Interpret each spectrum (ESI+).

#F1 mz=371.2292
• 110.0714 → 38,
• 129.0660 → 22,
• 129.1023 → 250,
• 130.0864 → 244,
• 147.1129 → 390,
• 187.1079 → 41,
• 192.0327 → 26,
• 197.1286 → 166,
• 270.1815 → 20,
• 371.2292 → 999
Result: C17H31N4O5+; most likely C17H30N4O5 as [M+H]+. No structure assigned. Class: Polypeptides. Observed at 0.6 min.
Fragment ions: 371.2292 C17H31N4O5+ precursor; 270.1815 C13H24N3O3+; 197.1286 C10H17N2O2+; 187.1079 C8H15N2O3+; 147.1129 C6H15N2O2+; 130.0864 C6H12NO2+; 129.0660 C5H9N2O2+; 110.0714 C5H8N3+
Chance of each structure for C17H30N4O5 [M+H]+: Pyroglutamylisoleucyllysine, CCC(C)C(NC(=O)C1CCC(=O)N1)C(=O)NC(CCCCN)C(=O)O: 24%; PyroGlu-Leu-Lys, CC(C)CC(NC(=O)C1CCC(=O)N1)C(=O)NC(CCCCN)C(=O)O: 18%; not listed: 58%

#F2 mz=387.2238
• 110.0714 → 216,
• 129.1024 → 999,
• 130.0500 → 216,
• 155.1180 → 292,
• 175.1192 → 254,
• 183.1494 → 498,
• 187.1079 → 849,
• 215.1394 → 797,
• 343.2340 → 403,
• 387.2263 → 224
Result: C17H31N4O6+; most likely C17H30N4O6 as [M+H]+. No structure assigned. Observed at 0.7 min.
Fragment ions: 387.2263 C17H31N4O6+ precursor; 343.2340 C16H31N4O4+ (loss of CO2); 215.1394 C10H19N2O3+; 187.1079 C8H15N2O3+; 183.1494 C10H19N2O+; 175.1192 C6H15N4O2+; 155.1180 C8H15N2O+; 130.0500 C5H8NO3+; 110.0714 C5H8N3+

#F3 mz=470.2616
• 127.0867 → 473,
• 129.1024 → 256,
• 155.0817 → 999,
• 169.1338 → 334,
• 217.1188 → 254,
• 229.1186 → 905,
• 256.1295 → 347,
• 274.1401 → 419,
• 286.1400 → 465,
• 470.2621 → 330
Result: C21H36N5O7+; most likely C21H35N5O7 as [M+H]+. No structure assigned. Class: Polypeptides. Observed at 0.7 min.
Fragment ions: 470.2621 C21H36N5O7+ precursor; 286.1400 C12H20N3O5+; 274.1401 C11H20N3O5+; 256.1295 C11H18N3O4+; 229.1186 C10H17N2O4+; 217.1188 C9H17N2O4+; 169.1338 C9H17N2O+; 155.0817 C7H11N2O2+; 127.0867 C6H11N2O+

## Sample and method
Organism: Bacillus sp. BC15
Mass spectrometer: Q Exactive
Sample metadata: extract: methanol-water (1:1); material: culture supernatant; medium: R2A; method: C18 reverse phase, positive mode, Q Exactive; strain: Bacillus sp. BC15
Data set: Populus trees 153 microbial isolates
MassIVE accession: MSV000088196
